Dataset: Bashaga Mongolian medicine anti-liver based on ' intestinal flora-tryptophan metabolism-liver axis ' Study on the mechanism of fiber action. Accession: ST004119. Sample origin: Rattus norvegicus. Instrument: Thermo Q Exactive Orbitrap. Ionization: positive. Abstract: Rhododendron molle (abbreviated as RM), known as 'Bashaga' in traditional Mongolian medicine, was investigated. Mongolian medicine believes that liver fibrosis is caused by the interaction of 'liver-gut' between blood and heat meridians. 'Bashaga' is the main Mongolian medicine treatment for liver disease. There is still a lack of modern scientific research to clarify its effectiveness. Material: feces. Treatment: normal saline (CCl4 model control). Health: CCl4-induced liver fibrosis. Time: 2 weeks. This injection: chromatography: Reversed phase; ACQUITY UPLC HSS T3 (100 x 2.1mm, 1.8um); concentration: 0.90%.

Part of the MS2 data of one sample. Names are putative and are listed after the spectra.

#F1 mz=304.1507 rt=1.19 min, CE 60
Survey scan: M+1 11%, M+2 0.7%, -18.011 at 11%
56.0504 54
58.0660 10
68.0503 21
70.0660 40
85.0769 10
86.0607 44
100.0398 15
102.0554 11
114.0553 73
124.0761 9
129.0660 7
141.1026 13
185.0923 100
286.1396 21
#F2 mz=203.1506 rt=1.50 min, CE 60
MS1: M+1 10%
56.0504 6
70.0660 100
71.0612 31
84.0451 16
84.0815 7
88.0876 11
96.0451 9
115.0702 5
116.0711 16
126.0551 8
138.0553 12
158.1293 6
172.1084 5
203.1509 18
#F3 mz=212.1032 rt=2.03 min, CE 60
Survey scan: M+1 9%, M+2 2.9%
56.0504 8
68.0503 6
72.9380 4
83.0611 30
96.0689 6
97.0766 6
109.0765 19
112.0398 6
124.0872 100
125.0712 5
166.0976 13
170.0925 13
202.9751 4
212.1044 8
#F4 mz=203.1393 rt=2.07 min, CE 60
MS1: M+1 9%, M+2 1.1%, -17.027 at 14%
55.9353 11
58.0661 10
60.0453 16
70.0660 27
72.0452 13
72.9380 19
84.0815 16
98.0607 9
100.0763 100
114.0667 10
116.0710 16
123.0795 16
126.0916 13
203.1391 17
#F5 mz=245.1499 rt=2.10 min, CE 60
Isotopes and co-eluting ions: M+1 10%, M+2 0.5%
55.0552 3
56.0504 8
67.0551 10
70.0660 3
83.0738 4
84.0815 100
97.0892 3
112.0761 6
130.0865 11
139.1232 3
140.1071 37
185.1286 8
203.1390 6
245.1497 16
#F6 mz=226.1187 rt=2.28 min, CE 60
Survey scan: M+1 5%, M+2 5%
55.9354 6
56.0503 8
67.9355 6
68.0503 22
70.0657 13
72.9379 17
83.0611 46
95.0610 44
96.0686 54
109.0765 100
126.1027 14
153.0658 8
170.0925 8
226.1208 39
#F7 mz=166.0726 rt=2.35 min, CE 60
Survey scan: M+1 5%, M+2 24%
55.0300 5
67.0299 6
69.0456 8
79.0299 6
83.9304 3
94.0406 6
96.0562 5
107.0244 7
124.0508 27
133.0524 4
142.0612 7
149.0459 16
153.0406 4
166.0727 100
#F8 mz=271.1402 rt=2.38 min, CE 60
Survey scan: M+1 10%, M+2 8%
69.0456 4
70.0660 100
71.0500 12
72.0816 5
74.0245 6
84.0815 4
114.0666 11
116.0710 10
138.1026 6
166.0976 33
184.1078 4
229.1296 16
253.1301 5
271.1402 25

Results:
F1 (304.1507): Ion C12H22N3O6+, likely [M+H]+ of C12H21N3O6; structure open.
Peak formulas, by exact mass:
- 56.0504 = C3H6N+
- 58.0660 = C3H8N+
- 68.0503 = C4H6N+
- 70.0660 = C4H8N+
- 85.0769 = C4H9N2+
- 86.0607 = C4H8NO+
- 100.0398 = C4H6NO2+
- 102.0554 = C4H8NO2+
- 114.0553 = C5H8NO2+
- 124.0761 = C7H10NO+
- 129.0660 = C5H9N2O2+
- 141.1026 = C7H13N2O+
- 185.0923 = C8H13N2O3+
Chance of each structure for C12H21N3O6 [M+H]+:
- Nicotianamine, NC(CCNC(CCN1CCC1C(=O)O)C(=O)O)C(=O)O, p=0.49
- NC(CC(NCCCN1CCC1C(=O)O)C(=O)O)C(=O)O, p=0.08
- other, p=0.43
F2 (203.1506): Ion C8H19N4O2+, likely [M+H]+ of C8H18N4O2; structure open.
Peak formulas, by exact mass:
- 56.0504 = C3H6N+
- 70.0660 = C4H8N+
- 71.0612 = C3H7N2+
- 84.0451 = C4H6NO+
- 84.0815 = C5H10N+
- 88.0876 = C3H10N3+
- 96.0451 = C5H6NO+
- 116.0711 = C5H10NO2+ (loss of C3H9N3)
- 158.1293 = C7H16N3O+ (loss of CH3NO)
- 172.1084 = C7H14N3O2+ (loss of CH5N)
- 203.1509 = precursor
Chance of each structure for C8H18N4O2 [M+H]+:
- Symmetric dimethylarginine, CN=C(NC)NCCCC(N)C(=O)O, p=0.34
- other, p=0.66
F3 (212.1032): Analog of N-Acetylhistidine (CC(=O)NC(Cc1c[nH]cn1)C(=O)O); mass difference +14.0157, +CH2. That gives C9H13N3O3 ([M+H]+). Probably one more CH2 (methylated form or homolog); the site is not known. The formula is firmer than the structure.
Peak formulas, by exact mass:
- 56.0504 = C3H6N+
- 68.0503 = C4H6N+
- 83.0611 = C4H7N2+
- 97.0766 = C5H9N2+
- 109.0765 = C6H9N2+
- 124.0872 = C6H10N3+ (loss of C3H4O3)
- 125.0712 = C6H9N2O+ (loss of C3H5NO2)
- 166.0976 = C8H12N3O+ (loss of CH2O2)
- 170.0925 = C7H12N3O2+ (loss of C2H2O)
- 212.1044 = precursor
F4 (203.1393): Ion formula C9H19N2O3+; adduct and structure open.
Peak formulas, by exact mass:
- 58.0661 = C3H8N+
- 60.0453 = C2H6NO+
- 70.0660 = C4H8N+
- 72.0452 = C3H6NO+
- 84.0815 = C5H10N+
- 98.0607 = C5H8NO+
- 100.0763 = C5H10NO+
- 116.0710 = C5H10NO2+ (loss of C4H9NO)
- 126.0916 = C7H12NO+ (loss of C2H7NO2)
- 203.1391 = precursor
Chance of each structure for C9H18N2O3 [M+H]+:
- N-Acetylisoputreanine, CC(=O)NCCCNCCCC(=O)O, p=0.10
- other, p=0.90
F5 (245.1499): Ion formula C11H21N2O4+; adduct and structure open.
Peak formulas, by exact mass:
- 56.0504 = C3H6N+
- 67.0551 = C5H7+
- 84.0815 = C5H10N+
- 112.0761 = C6H10NO+
- 130.0865 = C6H12NO2+
- 140.1071 = C8H14NO+
- 185.1286 = C9H17N2O2+ (loss of C2H4O2)
- 245.1497 = precursor
F6 (226.1187): Ion C10H16N3O3+, likely [M+H]+ of C10H15N3O3; structure open. Class: Carboxylic acids and derivatives.
Peak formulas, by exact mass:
- 56.0503 = C3H6N+
- 68.0503 = C4H6N+
- 70.0657 = C4H8N+
- 83.0611 = C4H7N2+
- 95.0610 = C5H7N2+
- 109.0765 = C6H9N2+
- 126.1027 = C6H12N3+
- 153.0658 = C7H9N2O2+ (loss of C3H7NO)
- 170.0925 = C7H12N3O2+ (loss of C3H4O)
- 226.1208 = precursor
Chance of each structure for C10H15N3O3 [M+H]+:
- CCC(=O)NC(Cc1cncn1C)C(=O)O (in silico), p=0.21
- other, p=0.79
F7 (166.0726): Ion C6H8N5O+, likely [M+H]+ of C6H7N5O; structure open. Class: Imidazopyrimidines.
Peak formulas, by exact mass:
- 55.0300 = C2H3N2+
- 67.0299 = C3H3N2+ (loss of C3H5N3O)
- 69.0456 = C3H5N2+ (loss of C3H3N3O)
- 79.0299 = C4H3N2+ (loss of C2H5N3O)
- 94.0406 = C4H4N3+ (loss of C2H4N2O)
- 96.0562 = C4H6N3+ (loss of C2H2N2O)
- 107.0244 = C5H3N2O+ (loss of CH5N3)
- 124.0508 = C5H6N3O+ (loss of CH2N2)
- 149.0459 = C6H5N4O+ (loss of NH3)
- 166.0727 = precursor
Chance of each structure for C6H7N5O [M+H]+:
- 7-MeG, Cn1cnc2nc(N)nc(O)c21, p=0.24
- 9-Methylguanine, Cn1cnc2c(O)nc(N)nc21, p=0.05
- other, p=0.71
F8 (271.1402): Ion C11H19N4O4+, likely [M+H]+ of C11H18N4O4; structure open. Class: Carboxylic acids and derivatives.
Peak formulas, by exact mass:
- 69.0456 = C3H5N2+
- 70.0660 = C4H8N+
- 71.0500 = C4H7O+
- 72.0816 = C4H10N+
- 74.0245 = C2H4NO2+
- 84.0815 = C5H10N+
- 114.0666 = C4H8N3O+
- 116.0710 = C5H10NO2+
- 138.1026 = C7H12N3+
- 166.0976 = C8H12N3O+
- 253.1301 = C11H17N4O3+ (loss of H2O)
- 271.1402 = precursor
Chance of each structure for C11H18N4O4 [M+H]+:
- CC(=O)NC(CCCN=C1NC(=O)C(C)N1)C(=O)O (in silico), p=0.16
- other, p=0.84
